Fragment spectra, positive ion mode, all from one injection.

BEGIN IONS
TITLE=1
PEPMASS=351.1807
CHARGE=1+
81.070 272 C6H9+
105.070 287 C8H9+
107.086 374 C8H11+
109.065 289 C7H9O+
109.101 308 C8H13+
119.086 394 C9H11+
121.101 280
133.101 351
145.101 358 C11H13+
147.117 260 C11H15+
159.117 327 C12H15+
171.116 344 C13H15+
185.132 300 C14H17+
245.153 319 C16H21O2+
269.154 346 C18H21O2+
287.164 723 C18H23O3+
315.158 504 C19H23O4+
315.195 330
333.169 790 C19H25O5+
333.207 282
334.172 316
351.180 999 C19H27O6+ (precursor)
END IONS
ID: Composition C19H27O6+; not identified further. Estimated probability 1.00. tR 391 s.

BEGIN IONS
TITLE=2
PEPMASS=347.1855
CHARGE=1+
93.070 102 C7H9+
105.070 128 C8H9+
107.085 116 C8H11+
119.086 214 C9H11+
121.101 298
133.101 180
149.096 190 C10H13O+
157.101 159 C12H13+
159.117 190 C12H15+
161.096 118 C11H13O+
161.133 114 C12H17+
171.117 110 C13H15+
199.148 118 C15H19+
221.154 147 C14H21O2+
229.122 115 C15H17O2+
241.158 105 C17H21O+
269.154 111 C18H21O2+
283.169 136 C19H23O2+
301.180 171 C19H25O3+
311.164 171 C20H23O3+
329.174 344 C20H25O4+
347.185 999 C20H27O5+ (precursor)
END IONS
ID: Composition C20H27O5+; not identified further. Estimated probability 1.00. tR 392 s.

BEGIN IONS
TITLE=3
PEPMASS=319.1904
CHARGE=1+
95.086 183 C7H11+
107.085 235 C8H11+
109.065 167 C7H9O+
119.086 207 C9H11+
121.065 167 C8H9O+
123.080 198 C8H11O+
133.101 176
135.080 173 C9H11O+
145.101 188 C11H13+
157.101 202 C12H13+
159.117 188 C12H15+
171.117 212 C13H15+
241.158 212 C17H21O+
255.138 221 C17H19O2+
255.174 286 C18H23O+
265.158 192 C19H21O+
273.149 264 C17H21O3+
273.185 288 C18H25O2+
283.169 678 C19H23O2+
301.143 389
301.179 999 C19H25O3+
319.190 595 C19H27O4+ (precursor)
END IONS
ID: Composition C19H27O4+; not identified further. Estimated probability 1.00. tR 392 s.

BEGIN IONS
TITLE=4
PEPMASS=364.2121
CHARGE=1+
105.070 112 C8H9+
107.085 104 C8H11+
109.065 110 C7H9O+
159.117 103 C12H15+
171.117 145 C13H15+
190.123 159 C12H16NO+
210.097 180
220.134 157
255.138 134 C17H19O2+
283.169 181 C19H23O2+
286.181 272 C18H24NO2+
287.164 138 C18H23O3+
301.143 240 C18H21O4+
301.180 134 C19H25O3+
311.163 260 C20H23O3+
329.138 270
329.175 407 C20H25O4+
346.167 191
346.203 394 C20H28NO4+
347.148 621
347.186 735 C20H27O5+
364.212 999 C20H30NO5+ (precursor)
END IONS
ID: Composition C20H30NO5+; not identified further. Estimated probability 0.99. tR 393 s.

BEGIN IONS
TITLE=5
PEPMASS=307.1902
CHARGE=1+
81.070 148 C6H9+
83.049 191 C5H7O+
107.086 146 C8H11+
109.101 287 C8H13+
133.101 145
145.101 239 C11H13+
159.117 213 C12H15+
185.133 210 C14H17+
187.148 156 C14H19+
189.127 163 C13H17O+
201.128 348 C14H17O+
203.143 151 C14H19O+
215.143 183 C15H19O+
219.138 193 C14H19O2+
231.138 152 C15H19O2+
243.138 500 C16H19O2+
243.175 147 C17H23O+
261.148 303 C16H21O3+
271.169 346 C18H23O2+
289.143 440
289.180 611 C18H25O3+
307.190 999 C18H27O4+ (precursor)
END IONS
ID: Composition C18H27O4+; not identified further. Estimated probability 1.00. tR 394 s.

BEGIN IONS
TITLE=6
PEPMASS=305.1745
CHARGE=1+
107.086 201 C8H11+
109.065 172 C7H9O+
119.086 187 C9H11+
145.101 197 C11H13+
157.101 183 C12H13+
159.117 318 C12H15+
171.117 164 C13H15+
177.089 296
185.133 190 C14H17+
187.112 215 C13H15O+
199.112 159 C14H15O+
199.149 182 C15H19+
205.123 159 C13H17O2+
227.144 192 C16H19O+
241.158 225 C17H21O+
245.154 257 C16H21O2+
247.096 190
259.168 202
269.154 239 C18H21O2+
287.129 188
287.164 606 C18H23O3+
305.174 999 C18H25O4+ (precursor)
END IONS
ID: Composition C18H25O4+; not identified further. Estimated probability 1.00. tR 394 s.

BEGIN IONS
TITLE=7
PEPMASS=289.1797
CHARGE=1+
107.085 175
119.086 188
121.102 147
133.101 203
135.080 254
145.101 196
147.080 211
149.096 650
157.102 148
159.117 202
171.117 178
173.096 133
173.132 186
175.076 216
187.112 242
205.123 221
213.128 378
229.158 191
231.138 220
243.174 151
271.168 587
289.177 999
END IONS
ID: Not annotated. tR 397 s.

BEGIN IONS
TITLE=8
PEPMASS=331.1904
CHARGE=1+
83.049 140 C5H7O+
105.070 208 C8H9+
109.065 130 C7H9O+
119.086 206 C9H11+
131.085 144 C10H11+
133.065 153 C9H9O+
133.101 141
135.081 161 C9H11O+
137.096 201 C9H13O+
145.101 163 C11H13+
147.081 256 C10H11O+
149.096 205 C10H13O+
167.070 226 C9H11O3+
171.117 131 C13H15+
175.076 286 C11H11O2+
183.117 129 C14H15+
267.176 188
271.168 129 C18H23O2+
285.185 165 C19H25O2+
295.169 188 C20H23O2+
313.179 389 C20H25O3+
331.190 999 C20H27O4+ (precursor)
END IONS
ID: Composition C20H27O4+; not identified further. Estimated probability 1.00. tR 398 s.

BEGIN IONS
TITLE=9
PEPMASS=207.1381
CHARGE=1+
93.070 72 C7H9+
105.070 135 C8H9+
107.086 67 C8H11+
109.065 62 C7H9O+
117.070 443 C9H9+
119.086 144 C9H11+
121.101 999
123.080 80 C8H11O+
129.070 89 C10H9+
131.086 74 C10H11+
133.101 122
137.060 124 C8H9O2+
147.117 181 C11H15+
149.096 189 C10H13O+
159.117 615 C12H15+
161.096 82 C11H13O+
161.133 199 C12H17+
165.127 72 C11H17O+
171.117 299 C13H15+
189.091 68
189.127 140 C13H17O+
207.138 301 C13H19O2+ (precursor)
END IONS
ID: Composition C13H19O2+; not identified further. Estimated probability 1.00. tR 398 s.

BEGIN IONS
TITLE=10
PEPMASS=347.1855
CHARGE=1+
81.070 86 C6H9+
93.070 88 C7H9+
95.086 95 C7H11+
107.086 119 C8H11+
109.101 81 C8H13+
119.086 123 C9H11+
121.101 121
133.101 113
145.101 112 C11H13+
157.102 124 C12H13+
159.117 98 C12H15+
171.117 100 C13H15+
183.117 100 C14H15+
187.112 83 C13H15O+
269.154 123 C18H21O2+
283.169 190 C19H23O2+
287.164 120 C18H23O3+
301.180 165 C19H25O3+
311.163 213 C20H23O3+
329.138 93
329.174 398 C20H25O4+
347.184 999 C20H27O5+ (precursor)
END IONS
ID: Composition C20H27O5+; not identified further. Estimated probability 0.99. tR 398 s.

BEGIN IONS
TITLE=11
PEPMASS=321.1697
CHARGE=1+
93.070 149 C7H9+
107.086 115 C8H11+
109.065 121 C7H9O+
111.081 740 C7H11O+
119.086 114 C9H11+
133.101 238
139.075 110 C8H11O2+
143.086 781 C11H11+
145.101 125 C11H13+
159.080 112 C11H11O+
159.117 118 C12H15+
160.089 114 C11H12O+•
161.096 999 C11H13O+
171.117 112 C13H15+
173.133 123 C13H17+
243.138 129 C16H19O2+
257.153 237 C17H21O2+
275.164 162 C17H23O3+
285.148 225 C18H21O3+
303.158 444 C18H23O4+
303.195 120
321.169 703 C18H25O5+ (precursor)
END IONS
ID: Composition C18H25O5+; not identified further. Estimated probability 1.00. tR 400 s.

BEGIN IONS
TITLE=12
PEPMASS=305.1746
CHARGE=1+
105.070 142 C8H9+
107.086 172 C8H11+
109.065 158 C7H9O+
119.085 135 C9H11+
131.086 132 C10H11+
145.101 194 C11H13+
157.101 148 C12H13+
159.117 164 C12H15+
161.096 133 C11H13O+
185.132 170 C14H17+
199.148 159 C15H19+
201.128 132 C14H17O+
203.106 158 C13H15O2+
217.123 134 C14H17O2+
227.143 286 C16H19O+
241.159 170 C17H21O+
245.154 395 C16H21O2+
259.168 206
269.154 203 C18H21O2+
287.130 136
287.164 844 C18H23O3+
305.174 999 C18H25O4+ (precursor)
END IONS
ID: Composition C18H25O4+; not identified further. Estimated probability 1.00. tR 400 s.

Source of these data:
Source given for the study: environmental samples
Acquired on: Q Exactive
This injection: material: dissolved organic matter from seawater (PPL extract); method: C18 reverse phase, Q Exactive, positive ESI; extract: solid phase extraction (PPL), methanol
Title: Lab ETNP 2017 and 2018
